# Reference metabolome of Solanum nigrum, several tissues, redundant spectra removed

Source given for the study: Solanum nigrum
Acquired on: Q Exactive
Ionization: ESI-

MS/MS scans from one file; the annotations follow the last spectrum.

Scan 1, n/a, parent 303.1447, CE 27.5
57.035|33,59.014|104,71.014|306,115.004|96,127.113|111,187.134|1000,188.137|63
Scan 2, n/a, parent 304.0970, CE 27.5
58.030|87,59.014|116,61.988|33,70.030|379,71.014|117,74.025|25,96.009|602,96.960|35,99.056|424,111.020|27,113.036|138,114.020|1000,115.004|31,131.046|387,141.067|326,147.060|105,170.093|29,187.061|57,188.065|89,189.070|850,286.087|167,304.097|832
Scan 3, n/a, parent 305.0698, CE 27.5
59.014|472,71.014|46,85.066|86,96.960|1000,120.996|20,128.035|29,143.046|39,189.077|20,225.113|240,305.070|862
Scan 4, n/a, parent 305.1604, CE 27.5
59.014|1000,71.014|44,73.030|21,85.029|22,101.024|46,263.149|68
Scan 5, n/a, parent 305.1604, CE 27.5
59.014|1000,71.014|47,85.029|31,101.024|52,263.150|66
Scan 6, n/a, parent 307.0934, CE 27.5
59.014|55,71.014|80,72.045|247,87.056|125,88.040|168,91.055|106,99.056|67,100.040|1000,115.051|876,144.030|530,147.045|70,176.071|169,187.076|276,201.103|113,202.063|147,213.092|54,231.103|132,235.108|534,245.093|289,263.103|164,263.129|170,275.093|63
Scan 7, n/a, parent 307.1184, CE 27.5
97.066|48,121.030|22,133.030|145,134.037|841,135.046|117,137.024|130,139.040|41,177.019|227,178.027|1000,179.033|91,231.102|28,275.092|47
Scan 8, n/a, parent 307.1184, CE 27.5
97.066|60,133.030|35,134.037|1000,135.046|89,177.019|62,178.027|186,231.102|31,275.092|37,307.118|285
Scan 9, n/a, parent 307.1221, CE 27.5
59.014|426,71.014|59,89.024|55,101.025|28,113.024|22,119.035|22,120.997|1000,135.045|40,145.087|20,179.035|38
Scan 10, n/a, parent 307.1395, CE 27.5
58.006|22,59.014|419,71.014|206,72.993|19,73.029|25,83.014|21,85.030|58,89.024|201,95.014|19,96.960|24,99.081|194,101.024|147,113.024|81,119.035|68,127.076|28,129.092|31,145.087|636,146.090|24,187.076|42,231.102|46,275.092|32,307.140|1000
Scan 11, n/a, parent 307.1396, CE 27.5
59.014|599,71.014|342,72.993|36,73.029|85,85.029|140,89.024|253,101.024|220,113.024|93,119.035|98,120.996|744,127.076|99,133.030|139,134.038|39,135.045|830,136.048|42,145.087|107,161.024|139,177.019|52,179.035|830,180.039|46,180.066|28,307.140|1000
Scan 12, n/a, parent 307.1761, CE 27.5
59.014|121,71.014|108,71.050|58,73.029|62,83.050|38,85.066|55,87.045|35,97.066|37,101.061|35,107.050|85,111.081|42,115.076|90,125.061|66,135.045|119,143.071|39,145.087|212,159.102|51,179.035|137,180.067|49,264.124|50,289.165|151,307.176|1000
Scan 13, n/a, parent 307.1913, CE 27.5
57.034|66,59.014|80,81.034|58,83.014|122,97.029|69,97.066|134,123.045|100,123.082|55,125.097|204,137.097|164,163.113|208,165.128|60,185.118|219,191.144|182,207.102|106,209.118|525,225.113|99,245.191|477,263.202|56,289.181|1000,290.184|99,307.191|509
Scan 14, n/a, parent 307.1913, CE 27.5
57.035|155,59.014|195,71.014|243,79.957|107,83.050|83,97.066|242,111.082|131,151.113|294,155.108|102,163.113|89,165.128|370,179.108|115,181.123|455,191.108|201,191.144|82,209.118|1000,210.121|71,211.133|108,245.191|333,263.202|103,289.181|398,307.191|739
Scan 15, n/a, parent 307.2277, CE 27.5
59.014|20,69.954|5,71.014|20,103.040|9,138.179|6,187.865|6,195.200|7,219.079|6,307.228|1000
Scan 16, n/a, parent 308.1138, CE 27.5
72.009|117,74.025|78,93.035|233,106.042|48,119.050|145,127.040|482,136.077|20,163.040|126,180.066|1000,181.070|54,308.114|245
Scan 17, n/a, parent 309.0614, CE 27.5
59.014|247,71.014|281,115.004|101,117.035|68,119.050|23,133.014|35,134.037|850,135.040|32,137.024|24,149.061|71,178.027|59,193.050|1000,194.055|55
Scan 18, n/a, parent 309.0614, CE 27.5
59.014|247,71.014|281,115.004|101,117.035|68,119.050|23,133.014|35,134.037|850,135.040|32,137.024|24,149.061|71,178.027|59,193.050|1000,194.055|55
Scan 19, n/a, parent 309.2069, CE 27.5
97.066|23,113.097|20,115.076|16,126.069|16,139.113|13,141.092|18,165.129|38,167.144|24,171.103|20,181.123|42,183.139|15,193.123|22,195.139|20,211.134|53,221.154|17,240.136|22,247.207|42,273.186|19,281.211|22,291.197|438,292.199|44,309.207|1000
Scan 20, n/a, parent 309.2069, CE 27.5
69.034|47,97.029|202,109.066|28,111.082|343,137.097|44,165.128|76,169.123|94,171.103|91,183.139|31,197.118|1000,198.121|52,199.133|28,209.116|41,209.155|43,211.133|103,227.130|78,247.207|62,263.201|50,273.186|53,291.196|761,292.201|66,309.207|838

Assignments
1 (303.1447): C14H23O7-; most likely C14H24O7 as [M-H]-. No structure assigned. Confidence 0.99.
Fragment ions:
  59.014: C2H3O2-
  71.014: C3H3O2-
  115.004: C4H3O4-
  127.113: C8H15O-
  187.134: C10H19O3-
2 (304.0970): The ion is C11H18N3O5S-. Class: Carboxylic acids and derivatives.
Fragment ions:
  58.030: C2H4NO-
  59.014: C2H3O2-
  70.030: C3H4NO-
  71.014: C3H3O2-
  96.009: C4H2NO2-
  99.056: C4H7N2O-
  113.036: C4H5N2O2-
  114.020: C4H4NO3-
  131.046: C4H7N2O3-
  141.067: C6H9N2O2-
  147.060: C5H11N2OS-
  189.070: C7H13N2O2S-
  286.087: C11H16N3O4S- loss of H2O
  304.097: precursor
3 (305.0698): C12H17O7S-; most likely C12H18O7S as [M-H]-. No structure assigned.
Structure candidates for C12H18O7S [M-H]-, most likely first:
  Sulfo jasmonate, O=C(O)CC1CCC(=O)C1CC=CCCOS(=O)(=O)O, p=0.30
  CC(C=CCC1C(=O)CCC1CC(=O)O)OS(=O)(=O)O, p=0.07
  something else, p=0.63
Fragment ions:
  59.014: C2H3O2-
  71.014: C3H3O2-
  85.066: C5H9O-
  96.960: HO4S-
  225.113: C12H17O4- loss of SO3
  305.070: precursor
4 (305.1604): The ion is C14H25O7-. Class: Fatty Acyls. Confidence 1.00.
Fragment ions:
  59.014: C2H3O2-
  71.014: C3H3O2-
  101.024: C4H5O3-
5 (305.1604): The ion is C14H25O7-. Class: Fatty Acyls. Confidence 1.00.
Fragment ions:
  59.014: C2H3O2-
  71.014: C3H3O2-
  101.024: C4H5O3-
6 (307.0934): The ion is C14H15N2O6-. Class: Carboxylic acids and derivatives. Confidence 1.00.
Fragment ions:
  59.014: C2H3O2-
  71.014: C3H3O2-
  72.045: C3H6NO-
  87.056: C3H7N2O-
  88.040: C3H6NO2-
  91.055: C7H7-
  99.056: C4H7N2O-
  100.040: C4H6NO2-
  115.051: C4H7N2O2-
  144.030: C5H6NO4-
  147.045: C9H7O2-
  176.071: C10H10NO2-
  201.103: C12H13N2O-
  202.063: C12H10O3-•
  245.093: C13H13N2O3- loss of CH2O3
7 (307.1184): C16H19O6-; most likely C16H20O6 as [M-H]-. No structure assigned. Class: Cinnamic acids and derivatives.
Fragment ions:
  97.066: C6H9O-
  133.030: C8H5O2-
  134.037: C8H6O2-•
  135.046: C8H7O2-
  137.024: C7H5O3-
  139.040: C7H7O3-
  177.019: C9H5O4-
  178.027: C9H6O4-•
  275.092: C15H15O5- loss of CH4O
8 (307.1184): C16H19O6-; most likely C16H20O6 as [M-H]-. No structure assigned. Class: Cinnamic acids and derivatives.
Fragment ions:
  97.066: C6H9O-
  134.037: C8H6O2-•
  135.046: C8H7O2-
  177.019: C9H5O4-
  178.027: C9H6O4-•
  307.118: precursor
9 (307.1221): Formula C13H24O6S ([M-H]-), rings plus double bonds: 2. No structure assigned.
Fragment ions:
  59.014: C2H3O2-
  71.014: C3H3O2-
  89.024: C3H5O3-
  120.997: C3H5O3S-
  135.045: C8H7O2-
10 (307.1395): The ion is C13H23O8-. Class: Fatty Acyls.
Fragment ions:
  59.014: C2H3O2-
  71.014: C3H3O2-
  85.030: C4H5O2-
  89.024: C3H5O3-
  99.081: C6H11O-
  101.024: C4H5O3-
  113.024: C5H5O3-
  119.035: C4H7O4-
  127.076: C7H11O2-
  129.092: C7H13O2-
  145.087: C7H13O3-
  187.076: C12H11O2-
  307.140: precursor
11 (307.1396): C13H23O8-; most likely C13H24O8 as [M-H]-. No structure assigned. Class: Fatty Acyls.
Fragment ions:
  59.014: C2H3O2-
  71.014: C3H3O2-
  72.993: C2HO3-
  73.029: C3H5O2-
  85.029: C4H5O2-
  89.024: C3H5O3-
  101.024: C4H5O3-
  113.024: C5H5O3-
  119.035: C4H7O4-
  127.076: C7H11O2-
  133.030: C8H5O2-
  135.045: C8H7O2-
  145.087: C7H13O3-
  161.024: C9H5O3-
  307.140: precursor
12 (307.1761): C14H27O7-; most likely C14H28O7 as [M-H]-. No structure assigned.
Fragment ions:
  59.014: C2H3O2-
  71.014: C3H3O2-
  71.050: C4H7O-
  73.029: C3H5O2-
  83.050: C5H7O-
  85.066: C5H9O-
  87.045: C4H7O2-
  97.066: C6H9O-
  101.061: C5H9O2-
  107.050: C7H7O-
  111.081: C7H11O-
  115.076: C6H11O2-
  125.061: C7H9O2-
  135.045: C8H7O2-
  143.071: C7H11O3-
  145.087: C7H13O3-
  159.102: C8H15O3-
  307.176: precursor
13 (307.1913): The ion is C18H27O4-. Confidence 1.00.
Fragment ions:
  57.034: C3H5O-
  59.014: C2H3O2-
  81.034: C5H5O-
  83.014: C4H3O2-
  97.029: C5H5O2-
  97.066: C6H9O-
  123.045: C7H7O2-
  123.082: C8H11O-
  125.097: C8H13O-
  137.097: C9H13O-
  163.113: C11H15O-
  165.128: C11H17O-
  185.118: C10H17O3-
  191.144: C13H19O-
  209.118: C12H17O3- loss of C6H10O
  225.113: C12H17O4- loss of C6H10
  245.191: C17H25O- loss of CH2O3
  263.202: C17H27O2- loss of CO2
  289.181: C18H25O3- loss of H2O
  307.191: precursor
14 (307.1913): The ion is C18H27O4-. Confidence 1.00.
Fragment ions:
  57.035: C3H5O-
  59.014: C2H3O2-
  71.014: C3H3O2-
  83.050: C5H7O-
  97.066: C6H9O-
  111.082: C7H11O-
  151.113: C10H15O-
  155.108: C9H15O2-
  163.113: C11H15O-
  165.128: C11H17O-
  179.108: C11H15O2-
  181.123: C11H17O2-
  191.108: C12H15O2-
  209.118: C12H17O3- loss of C6H10O
  263.202: C17H27O2- loss of CO2
  307.191: precursor
15 (307.2277): The ion is C19H31O3-. Confidence 0.92.
Fragment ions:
  59.014: C2H3O2-
  71.014: C3H3O2-
  103.040: C4H7O3-
  307.228: precursor
16 (308.1138): The ion is C15H18NO6-. Class: Carboxylic acids and derivatives. Confidence 0.99.
Fragment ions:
  72.009: C2H2NO2-
  74.025: C2H4NO2-
  93.035: C6H5O-
  119.050: C8H7O-
  127.040: C6H7O3-
  163.040: C9H7O3-
  180.066: C9H10NO3-
  308.114: precursor
17 (309.0614): [M-H]-, C14H14O8, COc1cc(C=CC(=O)OC(CC(=O)O)C(=O)O)ccc1O, feruloyl malate [level 2]. (Phenylpropanoids and polyketides / Cinnamic acids and derivatives).
Fragment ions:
  71.014: C3H3O2-
  115.004: C4H3O4-
  117.035: C8H5O-
  133.014: C4H5O5-
  134.037: C8H6O2-•
  149.061: C9H9O2-
  193.050: C10H9O4-
18 (309.0614): Level 2: feruloyl malate | C14H14O8 | [M-H]- | OC(=O)CC(OC(=O)C=Cc1ccc(O)c(OC)c1)C(=O)O. Compound class: Phenylpropanoids and polyketides > Cinnamic acids and derivatives.
Fragment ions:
  71.014: C3H3O2-
  115.004: C4H3O4-
  117.035: C8H5O-
  133.014: C4H5O5-
  134.037: C8H6O2-•
  149.061: C9H9O2-
  193.050: C10H9O4-
19 (309.2069): The ion is C18H29O4-. Class: Fatty Acyls. Confidence 1.00.
Fragment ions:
  97.066: C6H9O-
  113.097: C7H13O-
  141.092: C8H13O2-
  165.129: C11H17O-
  167.144: C11H19O-
  171.103: C9H15O3-
  181.123: C11H17O2-
  193.123: C12H17O2-
  195.139: C12H19O2-
  211.134: C12H19O3- loss of C6H10O
  247.207: C17H27O- loss of CH2O3
  273.186: C18H25O2- loss of 2 H2O
  291.197: C18H27O3- loss of H2O
  309.207: precursor
20 (309.2069): The ion is C18H29O4-. Confidence 1.00.
Fragment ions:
  69.034: C4H5O-
  97.029: C5H5O2-
  111.082: C7H11O-
  137.097: C9H13O-
  165.128: C11H17O-
  169.123: C10H17O2-
  171.103: C9H15O3-
  197.118: C11H17O3-
  209.155: C13H21O2-
  227.130: C12H19O4- loss of C6H10
  247.207: C17H27O- loss of CH2O3
  273.186: C18H25O2- loss of 2 H2O
  309.207: precursor
